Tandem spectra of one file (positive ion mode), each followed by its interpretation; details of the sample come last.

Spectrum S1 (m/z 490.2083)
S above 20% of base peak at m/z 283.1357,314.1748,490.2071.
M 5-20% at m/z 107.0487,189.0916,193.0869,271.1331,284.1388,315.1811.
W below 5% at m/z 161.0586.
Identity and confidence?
C25H32NO9+; most likely C25H31NO9 as [M+H]+. No structure assigned. Estimated probability 0.95. Elutes at 2.5 min.
Annotated peaks: m/z 107.0487 C7H7O+; m/z 161.0586 C10H9O2+; m/z 189.0916 C12H13O2+; m/z 193.0869 C11H13O3+; m/z 271.1331 C17H19O3+; m/z 314.1748 C19H24NO3+; m/z 490.2071 C25H32NO9+ (precursor)

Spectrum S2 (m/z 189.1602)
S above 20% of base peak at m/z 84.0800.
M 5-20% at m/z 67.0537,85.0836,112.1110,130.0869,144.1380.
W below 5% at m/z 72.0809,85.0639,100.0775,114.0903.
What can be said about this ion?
The ion is C9H21N2O2+. Class: Carboxylic acids and derivatives. Estimated probability 1.00. Elutes at 0.2 min.
Annotated peaks: m/z 67.0537 C5H7+; m/z 84.0800 C5H10N+; m/z 85.0639 C5H9O+; m/z 112.1110 C7H14N+ (C2H7NO2 lost); m/z 114.0903 C6H12NO+ (C3H9NO lost); m/z 130.0869 C6H12NO2+ (C3H9N lost); m/z 144.1380 C8H18NO+ (CH3NO lost)

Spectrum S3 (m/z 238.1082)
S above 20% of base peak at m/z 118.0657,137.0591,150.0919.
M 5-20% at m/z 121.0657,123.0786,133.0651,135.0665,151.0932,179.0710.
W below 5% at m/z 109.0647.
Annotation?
C12H16NO4+; most likely C12H15NO4 as [M+H]+. No structure assigned. Class: Carboxylic acids and derivatives. Estimated probability 0.99. Elutes at 3.2 min.
Annotated peaks: m/z 109.0647 C7H9O+; m/z 118.0657 C8H8N+; m/z 121.0657 C8H9O+; m/z 133.0651 C9H9O+; m/z 137.0591 C8H9O2+; m/z 150.0919 C9H12NO+ (C3H4O3 lost); m/z 179.0710 C10H11O3+ (C2H5NO lost)
Candidates for C12H15NO4 [M+H]+, with the chance of each: N-Acetyl-O-methyltyrosine, COc1ccc(CC(NC(C)=O)C(=O)O)cc1: 30%; other: 70%

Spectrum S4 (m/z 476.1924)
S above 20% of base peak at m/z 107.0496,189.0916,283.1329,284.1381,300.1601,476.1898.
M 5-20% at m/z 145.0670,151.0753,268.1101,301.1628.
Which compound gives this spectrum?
C24H30NO9+; most likely C24H29NO9 as [M+H]+. No structure assigned. Estimated probability 0.98. Elutes at 2.6 min.
Annotated peaks: m/z 107.0496 C7H7O+; m/z 151.0753 C9H11O2+; m/z 189.0916 C12H13O2+; m/z 268.1101 C17H16O3+•; m/z 283.1329 C18H19O3+; m/z 300.1601 C18H22NO3+; m/z 476.1898 C24H30NO9+ (precursor)
Candidates for C24H29NO9 [M+H]+, with the chance of each: COc1cc2c(cc1OC)C(Cc1ccc(OC3OC(C(=O)O)C(O)C(O)C3O)cc1)NCC2 (in silico): 19%; other: 81%

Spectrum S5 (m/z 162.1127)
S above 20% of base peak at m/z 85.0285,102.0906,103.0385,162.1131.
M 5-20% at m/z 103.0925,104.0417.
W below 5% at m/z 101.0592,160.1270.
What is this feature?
The ion is C7H16NO3+. Estimated probability 1.00. Elutes at 0.2 min.
Annotated peaks: m/z 85.0285 C4H5O2+ (C3H11NO lost); m/z 101.0592 C5H9O2+ (C2H7NO lost); m/z 102.0906 C5H12NO+ (C2H4O2 lost); m/z 103.0385 C4H7O3+ (C3H9N lost); m/z 162.1131 C7H16NO3+ (precursor)

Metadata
Sample origin: Homo sapiens
MS platform: maXis
Preparation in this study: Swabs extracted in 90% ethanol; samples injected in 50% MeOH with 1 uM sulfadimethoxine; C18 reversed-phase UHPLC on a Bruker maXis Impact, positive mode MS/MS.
Clinical group: pregnant
Method: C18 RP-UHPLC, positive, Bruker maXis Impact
Treatment: after probiotic supplement
Material: urine
Dataset: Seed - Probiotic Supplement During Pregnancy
